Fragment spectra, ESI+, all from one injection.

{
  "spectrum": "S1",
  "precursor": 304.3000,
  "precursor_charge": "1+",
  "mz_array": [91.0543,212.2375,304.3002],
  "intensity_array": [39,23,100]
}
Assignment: Composition C21H38N+; not identified further. Likely class: Benzene and substituted derivatives. (p = 1.00). Eluted at 9.7 min.
Annotated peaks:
  304.3002: precursor
  212.2375: C14H30N+ (loss of C7H8)
  91.0543: C7H7+

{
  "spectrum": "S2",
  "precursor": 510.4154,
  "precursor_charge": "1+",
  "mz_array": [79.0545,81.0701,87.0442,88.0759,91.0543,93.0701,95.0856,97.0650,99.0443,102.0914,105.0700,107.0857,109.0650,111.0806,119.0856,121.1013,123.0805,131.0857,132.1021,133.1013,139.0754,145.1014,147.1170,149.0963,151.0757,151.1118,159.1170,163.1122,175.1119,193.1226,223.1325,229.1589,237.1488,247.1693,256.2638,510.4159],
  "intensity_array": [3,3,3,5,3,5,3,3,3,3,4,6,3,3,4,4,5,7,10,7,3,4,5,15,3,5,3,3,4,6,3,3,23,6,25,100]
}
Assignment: Best ion formula, uncertain: C30H56NO5+. (p = 0.81). Eluted at 9.7 min.
Annotated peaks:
  510.4159: precursor
  256.2638: C16H34NO+
  247.1693: C16H23O2+
  237.1488: C14H21O3+
  229.1589: C16H21O+
  223.1325: C13H19O3+
  193.1226: C12H17O2+
  175.1119: C12H15O+
  163.1122: C11H15O+
  159.1170: C12H15+
  151.1118: C10H15O+
  151.0757: C9H11O2+
  149.0963: C10H13O+
  147.1170: C11H15+
  145.1014: C11H13+
  139.0754: C8H11O2+
  132.1021: C6H14NO2+
  119.0856: C9H11+
  111.0806: C7H11O+
  109.0650: C7H9O+
  107.0857: C8H11+
  105.0700: C8H9+
  102.0914: C5H12NO+
  99.0443: C5H7O2+
  97.0650: C6H9O+
  95.0856: C7H11+
  93.0701: C7H9+
  91.0543: C7H7+
  88.0759: C4H10NO+
  87.0442: C4H7O2+
  81.0701: C6H9+
  79.0545: C6H7+

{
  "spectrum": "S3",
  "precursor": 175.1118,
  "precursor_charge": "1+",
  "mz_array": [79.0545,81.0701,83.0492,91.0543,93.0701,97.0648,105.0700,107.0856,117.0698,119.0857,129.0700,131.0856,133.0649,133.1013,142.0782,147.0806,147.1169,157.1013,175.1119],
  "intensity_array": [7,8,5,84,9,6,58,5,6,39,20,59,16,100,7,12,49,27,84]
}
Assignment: Composition C12H15O+; not identified further. (p = 1.00). Eluted at 9.7 min.
Annotated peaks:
  175.1119: precursor
  157.1013: C12H13+ (loss of H2O)
  147.1169: C11H15+ (loss of CO)
  147.0806: C10H11O+ (loss of C2H4)
  133.0649: C9H9O+ (loss of C3H6)
  129.0700: C10H9+ (loss of C2H6O)
  119.0857: C9H11+ (loss of C3H4O)
  117.0698: C9H9+ (loss of C3H6O)
  107.0856: C8H11+ (loss of C4H4O)
  105.0700: C8H9+ (loss of C4H6O)
  97.0648: C6H9O+ (loss of C6H6)
  93.0701: C7H9+ (loss of C5H6O)
  91.0543: C7H7+ (loss of C5H8O)
  83.0492: C5H7O+ (loss of C7H8)
  81.0701: C6H9+ (loss of C6H6O)
  79.0545: C6H7+ (loss of C6H8O)

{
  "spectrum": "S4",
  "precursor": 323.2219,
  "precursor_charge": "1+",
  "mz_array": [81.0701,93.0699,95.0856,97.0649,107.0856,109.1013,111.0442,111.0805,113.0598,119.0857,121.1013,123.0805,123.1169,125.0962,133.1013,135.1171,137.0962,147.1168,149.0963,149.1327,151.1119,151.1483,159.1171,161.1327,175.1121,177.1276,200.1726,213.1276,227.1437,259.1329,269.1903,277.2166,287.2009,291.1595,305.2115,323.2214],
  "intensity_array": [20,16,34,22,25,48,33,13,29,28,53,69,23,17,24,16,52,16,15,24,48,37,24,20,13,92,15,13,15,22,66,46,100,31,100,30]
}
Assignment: Composition C19H31O4+; not identified further. (p = 0.99). Eluted at 9.7 min.
Annotated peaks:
  323.2214: precursor
  305.2115: C19H29O3+ (loss of H2O)
  287.2009: C19H27O2+ (loss of 2 H2O)
  277.2166: C18H29O2+ (loss of CH2O2)
  269.1903: C19H25O+ (loss of 3 H2O)
  227.1437: C16H19O+ (loss of C3H12O3)
  177.1276: C12H17O+ (loss of C7H14O3)
  175.1121: C12H15O+ (loss of C7H16O3)
  161.1327: C12H17+ (loss of C7H14O4)
  159.1171: C12H15+ (loss of C7H16O4)
  151.1483: C11H19+ (loss of C8H12O4)
  151.1119: C10H15O+ (loss of C9H16O3)
  149.1327: C11H17+ (loss of C8H14O4)
  149.0963: C10H13O+ (loss of C9H18O3)
  147.1168: C11H15+ (loss of C8H16O4)
  137.0962: C9H13O+ (loss of C10H18O3)
  135.1171: C10H15+ (loss of C9H16O4)
  125.0962: C8H13O+ (loss of C11H18O3)
  123.1169: C9H15+
  119.0857: C9H11+
  113.0598: C6H9O2+
  111.0805: C7H11O+
  111.0442: C6H7O2+
  109.1013: C8H13+
  107.0856: C8H11+
  97.0649: C6H9O+
  95.0856: C7H11+
  93.0699: C7H9+
  81.0701: C6H9+

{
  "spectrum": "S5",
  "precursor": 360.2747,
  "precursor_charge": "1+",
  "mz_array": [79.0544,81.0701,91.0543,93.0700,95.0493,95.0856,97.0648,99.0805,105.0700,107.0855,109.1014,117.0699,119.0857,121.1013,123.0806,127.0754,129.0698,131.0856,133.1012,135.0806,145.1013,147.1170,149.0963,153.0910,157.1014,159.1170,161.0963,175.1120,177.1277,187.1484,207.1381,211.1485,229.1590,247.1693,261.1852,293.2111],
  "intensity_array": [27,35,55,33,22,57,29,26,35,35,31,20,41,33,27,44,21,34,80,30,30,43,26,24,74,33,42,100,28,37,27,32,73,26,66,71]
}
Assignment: Best ion formula, uncertain: C19H38NO5+. (p = 0.56). Eluted at 9.7 min.
Annotated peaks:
  293.2111: C18H29O3+ (loss of CH9NO2)
  261.1852: C17H25O2+ (loss of C2H13NO3)
  247.1693: C16H23O2+ (loss of C3H15NO3)
  229.1590: C16H21O+ (loss of C3H17NO4)
  187.1484: C14H19+ (loss of C5H19NO5)
  177.1277: C12H17O+ (loss of C7H21NO4)
  175.1120: C12H15O+ (loss of C7H23NO4)
  161.0963: C11H13O+ (loss of C8H25NO4)
  159.1170: C12H15+
  157.1014: C12H13+
  153.0910: C9H13O2+
  149.0963: C10H13O+
  147.1170: C11H15+
  145.1013: C11H13+
  135.0806: C9H11O+
  129.0698: C10H9+
  127.0754: C7H11O2+
  119.0857: C9H11+
  117.0699: C9H9+
  109.1014: C8H13+
  107.0855: C8H11+
  105.0700: C8H9+
  99.0805: C6H11O+
  97.0648: C6H9O+
  95.0856: C7H11+
  95.0493: C6H7O+
  93.0700: C7H9+
  91.0543: C7H7+
  81.0701: C6H9+
  79.0544: C6H7+

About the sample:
Organism or sample type: Pseudo-nitzschia cuspidata
Mass spectrometer: Q Exactive
Study design: Cultures of the diatom Pseudo-nitzschia cuspidata treated with jasmonic acid were analysed by LC-MS on a Q Exactive, alongside domoic acid and related standards, blanks and QC runs.
Method: Q Exactive
Treatment: jasmonic acid
Data set: 220420 PcuspJA EnvMetabOrbi
MassIVE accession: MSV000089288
